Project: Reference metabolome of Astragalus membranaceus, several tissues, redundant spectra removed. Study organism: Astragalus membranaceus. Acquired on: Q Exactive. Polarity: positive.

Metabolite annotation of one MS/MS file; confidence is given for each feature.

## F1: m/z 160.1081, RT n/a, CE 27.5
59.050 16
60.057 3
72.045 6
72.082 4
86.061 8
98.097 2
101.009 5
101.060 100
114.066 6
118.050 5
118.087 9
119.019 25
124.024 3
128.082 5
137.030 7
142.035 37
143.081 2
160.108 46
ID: Ion C6H14N3O2+, likely [M+H]+ of C6H13N3O2; structure open. Class: Carboxylic acids and derivatives. (p = 0.90).
Peak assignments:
  160.108 precursor
  128.082 C5H10N3O+ loss of CH4O
  118.087 C5H12NO2+ loss of CH2N2
  114.066 C4H8N3O+ loss of C2H6O
  101.060 C5H9O2+ loss of CH5N3
  86.061 C4H8NO+ loss of C2H6N2O
  72.082 C4H10N+ loss of C2H4N2O2
  72.045 C3H6NO+ loss of C3H8N2O
  59.050 C3H7O+
Chance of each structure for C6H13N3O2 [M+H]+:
  0.45 Guanidinobutyric acid methyl ester, COC(=O)CCCNC(=N)N
  0.55 other

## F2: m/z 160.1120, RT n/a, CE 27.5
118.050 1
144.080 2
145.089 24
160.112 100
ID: Ion C11H14N+, likely [M+H]+ of C11H13N; structure open. (p = 0.96).
Peak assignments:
  160.112 precursor
  145.089 C10H11N+•
  144.080 C10H10N+ loss of CH4
Chance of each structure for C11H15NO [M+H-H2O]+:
  0.15 Mephedrone, CNC(C)C(=O)c1ccc(C)cc1
  0.85 other

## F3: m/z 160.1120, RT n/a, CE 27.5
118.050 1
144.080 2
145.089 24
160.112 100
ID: Ion C11H14N+, likely [M+H]+ of C11H13N; structure open. (p = 0.96).
Peak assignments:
  160.112 precursor
  145.089 C10H11N+•
  144.080 C10H10N+ loss of CH4
Chance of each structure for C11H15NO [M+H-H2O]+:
  0.15 Mephedrone, CNC(C)C(=O)c1ccc(C)cc1
  0.85 other

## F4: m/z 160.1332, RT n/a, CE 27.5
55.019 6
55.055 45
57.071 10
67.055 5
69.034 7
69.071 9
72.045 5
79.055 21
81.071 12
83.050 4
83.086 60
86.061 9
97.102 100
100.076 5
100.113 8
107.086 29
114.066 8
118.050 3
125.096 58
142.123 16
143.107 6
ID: Composition C8H18NO2+; not identified further. (p = 1.00).
Peak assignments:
  143.107 C8H15O2+ loss of NH3
  142.123 C8H16NO+ loss of H2O
  125.096 C8H13O+ loss of H2O + NH3
  107.086 C8H11+ loss of 2 H2O + NH3
  100.113 C6H14N+ loss of C2H4O2
  100.076 C5H10NO+ loss of C3H8O
  97.102 C7H13+ loss of CH5NO2
  86.061 C4H8NO+ loss of C4H10O
  83.086 C6H11+ loss of C2H7NO2
  83.050 C5H7O+ loss of C3H11NO
  81.071 C6H9+ loss of C2H9NO2
  79.055 C6H7+ loss of C2H11NO2
  72.045 C3H6NO+ loss of C5H12O
  69.071 C5H9+ loss of C3H9NO2
  69.034 C4H5O+ loss of C4H13NO
  67.055 C5H7+ loss of C3H11NO2
  57.071 C4H9+
  55.055 C4H7+
  55.019 C3H3O+

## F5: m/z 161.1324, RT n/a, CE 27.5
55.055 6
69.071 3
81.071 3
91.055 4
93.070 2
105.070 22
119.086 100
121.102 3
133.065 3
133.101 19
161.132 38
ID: Composition C12H17+; not identified further. (p = 1.00).
Peak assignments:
  161.132 precursor
  133.101 C10H13+ loss of C2H4
  119.086 C9H11+ loss of C3H6
  105.070 C8H9+ loss of C4H8
  91.055 C7H7+ loss of C5H10
  55.055 C4H7+

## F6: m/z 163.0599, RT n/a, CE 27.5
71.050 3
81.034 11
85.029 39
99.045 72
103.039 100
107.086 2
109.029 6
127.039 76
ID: Composition C6H11O5+; not identified further. (p = 1.00).
Peak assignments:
  127.039 C6H7O3+ loss of 2 H2O
  109.029 C6H5O2+ loss of 3 H2O
  103.039 C4H7O3+ loss of C2H4O2
  99.045 C5H7O2+ loss of CH2O2 + H2O
  85.029 C4H5O2+ loss of C2H6O3
  81.034 C5H5O+ loss of CH6O4

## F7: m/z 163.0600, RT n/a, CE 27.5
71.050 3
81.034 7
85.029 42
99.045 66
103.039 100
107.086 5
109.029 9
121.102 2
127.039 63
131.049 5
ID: Composition C6H11O5+; not identified further. (p = 1.00).
Peak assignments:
  127.039 C6H7O3+ loss of 2 H2O
  109.029 C6H5O2+ loss of 3 H2O
  103.039 C4H7O3+ loss of C2H4O2
  99.045 C5H7O2+ loss of CH2O2 + H2O
  85.029 C4H5O2+ loss of C2H6O3
  81.034 C5H5O+ loss of CH6O4

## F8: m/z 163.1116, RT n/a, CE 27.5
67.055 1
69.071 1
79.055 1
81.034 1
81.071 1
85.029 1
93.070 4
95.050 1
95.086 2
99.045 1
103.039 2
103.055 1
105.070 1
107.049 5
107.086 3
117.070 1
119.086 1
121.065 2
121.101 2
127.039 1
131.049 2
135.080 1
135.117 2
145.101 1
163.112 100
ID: Composition C11H15O+; not identified further. (p = 1.00).
Peak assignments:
  163.112 precursor
  145.101 C11H13+ loss of H2O
  135.117 C10H15+ loss of CO
  135.080 C9H11O+ loss of C2H4
  121.101 C9H13+ loss of C2H2O
  121.065 C8H9O+ loss of C3H6
  119.086 C9H11+ loss of C2H4O
  117.070 C9H9+ loss of C2H6O
  107.086 C8H11+ loss of C3H4O
  107.049 C7H7O+ loss of C4H8
  105.070 C8H9+ loss of C3H6O
  103.055 C8H7+ loss of C3H8O
  95.086 C7H11+ loss of C4H4O
  95.050 C6H7O+ loss of C5H8
  93.070 C7H9+ loss of C4H6O
  81.071 C6H9+ loss of C5H6O
  81.034 C5H5O+ loss of C6H10
  79.055 C6H7+ loss of C5H8O
  69.071 C5H9+ loss of C6H6O
  67.055 C5H7+ loss of C6H8O

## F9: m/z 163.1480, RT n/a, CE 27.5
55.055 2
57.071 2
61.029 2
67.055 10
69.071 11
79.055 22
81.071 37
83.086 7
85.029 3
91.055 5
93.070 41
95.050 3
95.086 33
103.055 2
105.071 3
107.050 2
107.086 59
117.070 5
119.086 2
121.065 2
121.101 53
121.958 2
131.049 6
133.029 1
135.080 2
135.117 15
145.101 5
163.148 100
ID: Composition C12H19+; not identified further. (p = 1.00).
Peak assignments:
  163.148 precursor
  135.117 C10H15+ loss of C2H4
  121.101 C9H13+ loss of C3H6
  119.086 C9H11+ loss of C3H8
  107.086 C8H11+ loss of C4H8
  105.071 C8H9+ loss of C4H10
  95.086 C7H11+ loss of C5H8
  93.070 C7H9+ loss of C5H10
  91.055 C7H7+ loss of C5H12
  83.086 C6H11+ loss of C6H8
  81.071 C6H9+ loss of C6H10
  79.055 C6H7+ loss of C6H12
  69.071 C5H9+ loss of C7H10
  67.055 C5H7+ loss of C7H12

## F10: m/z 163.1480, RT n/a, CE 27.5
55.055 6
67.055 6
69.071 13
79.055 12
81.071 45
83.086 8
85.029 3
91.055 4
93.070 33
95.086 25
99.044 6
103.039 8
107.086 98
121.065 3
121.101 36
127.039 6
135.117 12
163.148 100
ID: Composition C12H19+; not identified further. (p = 1.00).
Peak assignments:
  163.148 precursor
  135.117 C10H15+ loss of C2H4
  121.101 C9H13+ loss of C3H6
  107.086 C8H11+ loss of C4H8
  95.086 C7H11+ loss of C5H8
  93.070 C7H9+ loss of C5H10
  91.055 C7H7+ loss of C5H12
  83.086 C6H11+ loss of C6H8
  81.071 C6H9+ loss of C6H10
  79.055 C6H7+ loss of C6H12
  69.071 C5H9+ loss of C7H10
  67.055 C5H7+ loss of C7H12
  55.055 C4H7+

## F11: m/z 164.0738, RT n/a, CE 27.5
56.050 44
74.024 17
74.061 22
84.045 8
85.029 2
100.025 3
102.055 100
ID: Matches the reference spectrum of S-methylmethionine. Formula C6H14NO2S, ion [M]+, structure C[S+](C)CCC(N)C(=O)O. Belongs to Organic acids and derivatives / Carboxylic acids and derivatives.
Peak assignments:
  102.055 C4H8NO2+ loss of C2H6S
  85.029 C4H5O2+ loss of C2H9NS
  84.045 C4H6NO+ loss of C2H8OS
  74.061 C3H8NO+ loss of C3H6OS
  74.024 C2H4NO2+ loss of C4H10S
  56.050 C3H6N+

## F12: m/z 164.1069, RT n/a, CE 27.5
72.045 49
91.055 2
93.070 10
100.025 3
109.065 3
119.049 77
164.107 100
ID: Ion C10H14NO+, likely [M+H]+ of C10H13NO; structure open. (p = 0.98).
Peak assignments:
  164.107 precursor
  119.049 C8H7O+ loss of C2H7N
  93.070 C7H9+ loss of C3H5NO
  72.045 C3H6NO+ loss of C7H8
Chance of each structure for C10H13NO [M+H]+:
  0.09 N,N,4-trimethylbenzamide, Cc1ccc(C(=O)N(C)C)cc1
  0.08 n,n,3-trimethylbenzamide, Cc1cccc(C(=O)N(C)C)c1
  0.04 N,N-dimethylcyclohepta-2,4,6-triene-1-carboxamide, CN(C)C(=O)C1C=CC=CC=C1
  0.79 other

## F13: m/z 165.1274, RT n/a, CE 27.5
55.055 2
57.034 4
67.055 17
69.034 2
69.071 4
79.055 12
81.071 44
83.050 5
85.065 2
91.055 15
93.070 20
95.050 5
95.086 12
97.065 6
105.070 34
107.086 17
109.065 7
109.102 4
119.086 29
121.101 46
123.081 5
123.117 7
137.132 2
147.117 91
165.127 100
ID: Ion C11H17O+, likely [M+H]+ of C11H16O; structure open. Class: Organooxygen compounds. (p = 0.82).
Peak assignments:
  165.127 precursor
  147.117 C11H15+ loss of H2O
  123.117 C9H15+ loss of C2H2O
  123.081 C8H11O+ loss of C3H6
  121.101 C9H13+ loss of C2H4O
  119.086 C9H11+ loss of C2H6O
  109.102 C8H13+ loss of C3H4O
  109.065 C7H9O+ loss of C4H8
  107.086 C8H11+ loss of C3H6O
  105.070 C8H9+ loss of C3H8O
  97.065 C6H9O+ loss of C5H8
  95.086 C7H11+ loss of C4H6O
  95.050 C6H7O+ loss of C5H10
  93.070 C7H9+ loss of C4H8O
  91.055 C7H7+ loss of C4H10O
  83.050 C5H7O+ loss of C6H10
  81.071 C6H9+ loss of C5H8O
  79.055 C6H7+ loss of C5H10O
  69.071 C5H9+ loss of C6H8O
  67.055 C5H7+ loss of C6H10O
  57.034 C3H5O+
Chance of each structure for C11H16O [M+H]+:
  0.10 bicyclo[5.3.1]undec-7-en-2-one, O=C1CCCCC2=CCCC1C2
  0.90 other

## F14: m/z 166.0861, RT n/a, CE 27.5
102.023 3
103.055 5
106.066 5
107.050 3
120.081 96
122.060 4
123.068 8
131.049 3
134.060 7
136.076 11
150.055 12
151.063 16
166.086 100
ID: Composition C9H12NO2+; not identified further. Class: Carboxylic acids and derivatives. (p = 1.00).
Peak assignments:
  166.086 precursor
  151.063 C8H9NO2+•
  150.055 C8H8NO2+ loss of CH4
  136.076 C8H10NO+ loss of CH2O
  134.060 C8H8NO+ loss of CH4O
  120.081 C8H10N+ loss of CH2O2
  106.066 C7H8N+ loss of C2H4O2
  103.055 C8H7+ loss of CH5NO2

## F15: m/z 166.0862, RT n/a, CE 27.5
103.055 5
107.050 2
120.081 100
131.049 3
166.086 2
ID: Phenylalanine, NC(Cc1ccccc1)C(=O)O; C9H11NO2, [M+H]+. No standard was run. Class: Carboxylic acids and derivatives. (p = 0.94).
Peak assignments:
  166.086 precursor
  120.081 C8H10N+ phenylalanine immonium
  103.055 C8H7+ loss of CH5NO2
Chance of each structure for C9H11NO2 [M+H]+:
  0.94 Phenylalanine, NC(Cc1ccccc1)C(=O)O
  0.06 other

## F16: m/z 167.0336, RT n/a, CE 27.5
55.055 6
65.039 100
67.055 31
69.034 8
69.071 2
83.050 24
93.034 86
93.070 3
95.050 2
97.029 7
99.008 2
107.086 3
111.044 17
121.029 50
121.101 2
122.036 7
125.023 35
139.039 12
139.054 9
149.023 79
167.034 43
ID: Composition C8H7O4+; not identified further. (p = 0.99).
Peak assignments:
  167.034 precursor
  149.023 C8H5O3+ loss of H2O
  139.039 C7H7O3+ loss of CO
  125.023 C6H5O3+ loss of C2H2O
  121.029 C7H5O2+ loss of CH2O2
  111.044 C6H7O2+ loss of C2O2
  97.029 C5H5O2+ loss of C3H2O2
  93.034 C6H5O+ loss of C2H2O3
  83.050 C5H7O+ loss of C3O3
  69.034 C4H5O+ loss of C4H2O3
  67.055 C5H7+ loss of C3O4
  65.039 C5H5+

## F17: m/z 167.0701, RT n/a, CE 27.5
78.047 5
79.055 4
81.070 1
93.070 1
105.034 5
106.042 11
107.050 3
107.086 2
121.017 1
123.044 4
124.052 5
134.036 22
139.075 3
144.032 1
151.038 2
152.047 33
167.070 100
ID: Composition C9H11O3+; not identified further. (p = 1.00).
Peak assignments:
  167.070 precursor
  152.047 C8H8O3+•
  151.038 C8H7O3+ loss of CH4
  139.075 C8H11O2+ loss of CO
  134.036 C8H6O2+•
  124.052 C7H8O2+•
  123.044 C7H7O2+ loss of C2H4O
  107.050 C7H7O+ loss of C2H4O2
  106.042 C7H6O+•
  105.034 C7H5O+ loss of C2H6O2
  79.055 C6H7+ loss of C3H4O3
  78.047 C6H6+•

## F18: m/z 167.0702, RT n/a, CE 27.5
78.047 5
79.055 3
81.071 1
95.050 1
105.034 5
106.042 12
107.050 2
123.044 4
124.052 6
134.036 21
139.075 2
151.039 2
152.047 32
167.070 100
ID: Composition C9H11O3+; not identified further. (p = 1.00).
Peak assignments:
  167.070 precursor
  152.047 C8H8O3+•
  151.039 C8H7O3+ loss of CH4
  139.075 C8H11O2+ loss of CO
  134.036 C8H6O2+•
  124.052 C7H8O2+•
  123.044 C7H7O2+ loss of C2H4O
  107.050 C7H7O+ loss of C2H4O2
  106.042 C7H6O+•
  105.034 C7H5O+ loss of C2H6O2
  79.055 C6H7+ loss of C3H4O3
  78.047 C6H6+•
